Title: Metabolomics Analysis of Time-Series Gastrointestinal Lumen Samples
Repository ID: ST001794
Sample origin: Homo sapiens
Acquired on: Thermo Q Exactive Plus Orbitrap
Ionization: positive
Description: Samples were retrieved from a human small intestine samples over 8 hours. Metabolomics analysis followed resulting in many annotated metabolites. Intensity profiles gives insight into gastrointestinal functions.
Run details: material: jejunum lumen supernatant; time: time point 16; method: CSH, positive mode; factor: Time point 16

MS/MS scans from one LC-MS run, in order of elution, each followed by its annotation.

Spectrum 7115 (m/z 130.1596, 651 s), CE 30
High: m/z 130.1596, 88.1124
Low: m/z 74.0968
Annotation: Fragment formulas: 88.1124 C5H14N+, 74.0968 C4H12N+. Ion formula C8H20N+; adduct and structure open. Likely class: Organonitrogen compounds.

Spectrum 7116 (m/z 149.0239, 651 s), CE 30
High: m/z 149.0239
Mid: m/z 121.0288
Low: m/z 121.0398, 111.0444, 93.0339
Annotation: Assigned ions: 121.0288 C7H5O2+, 93.0339 C6H5O+. Ion formula C8H5O3+; adduct and structure open. May be an in-source fragment.

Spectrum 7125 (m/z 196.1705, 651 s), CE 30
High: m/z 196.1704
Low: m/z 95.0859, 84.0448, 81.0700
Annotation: Assigned ions: 95.0859 C7H11+, 84.0448 C4H6NO+, 81.0700 C6H9+. Ion formula C12H22NO+; adduct and structure open.

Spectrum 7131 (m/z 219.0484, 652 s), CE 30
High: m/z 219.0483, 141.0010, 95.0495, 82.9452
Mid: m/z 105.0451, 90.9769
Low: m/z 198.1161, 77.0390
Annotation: C12H10O2S, seen as [M+H]+; assigned to Diphenylsulfone, O=S(=O)(c1ccccc1)c1ccccc1.
Structure candidates for C12H10O2S [M+H]+, most likely first: Diphenylsulfone, O=S(=O)(c1ccccc1)c1ccccc1: 0.91; none of these: 0.09

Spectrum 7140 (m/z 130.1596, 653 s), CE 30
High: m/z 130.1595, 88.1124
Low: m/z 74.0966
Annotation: Main product ions: 88.1124 C5H14N+, 74.0966 C4H12N+. Ion formula C8H20N+; adduct and structure open.

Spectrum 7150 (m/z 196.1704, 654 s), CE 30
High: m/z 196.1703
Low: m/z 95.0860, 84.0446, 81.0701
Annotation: Peaks explained: 95.0860 C7H11+, 84.0446 C4H6NO+, 81.0701 C6H9+. Ion formula C12H22NO+; adduct and structure open.

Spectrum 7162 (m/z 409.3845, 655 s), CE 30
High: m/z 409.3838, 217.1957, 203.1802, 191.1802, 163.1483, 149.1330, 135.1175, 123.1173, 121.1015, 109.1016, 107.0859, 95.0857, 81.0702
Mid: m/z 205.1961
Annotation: Assigned ions: 191.1802 C14H23+, 149.1330 C11H17+, 109.1016 C8H13+. Ion formula C30H49+; adduct and structure open.

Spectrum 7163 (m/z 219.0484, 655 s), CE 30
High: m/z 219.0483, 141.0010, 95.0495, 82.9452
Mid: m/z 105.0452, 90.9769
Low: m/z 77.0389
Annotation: Peaks explained: 141.0010 C6H5O2S+, 95.0495 C6H7O+, 77.0389 C6H5+. C12H10O2S, seen as [M+H]+; assigned to Diphenylsulfone, O=S(=O)(c1ccccc1)c1ccccc1.
Structure candidates for C12H10O2S [M+H]+, most likely first: Diphenylsulfone, O=S(=O)(c1ccccc1)c1ccccc1: 0.91; none of these: 0.09

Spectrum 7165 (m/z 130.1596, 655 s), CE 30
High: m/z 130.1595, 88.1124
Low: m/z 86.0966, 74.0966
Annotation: Ion formula C8H20N+; adduct and structure open.

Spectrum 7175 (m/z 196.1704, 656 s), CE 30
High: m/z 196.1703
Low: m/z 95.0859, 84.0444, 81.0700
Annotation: Fragment formulas: 95.0859 C7H11+, 81.0700 C6H9+. Ion formula C12H22NO+; adduct and structure open.

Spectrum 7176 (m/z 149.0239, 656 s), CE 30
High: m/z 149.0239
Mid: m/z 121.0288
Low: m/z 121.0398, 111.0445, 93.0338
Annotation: Fragment formulas: 121.0288 C7H5O2+, 93.0338 C6H5O+. Ion formula C8H5O3+; adduct and structure open. May be an in-source fragment.

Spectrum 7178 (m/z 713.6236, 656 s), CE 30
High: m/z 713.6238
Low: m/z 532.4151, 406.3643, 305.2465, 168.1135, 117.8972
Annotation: No annotation.
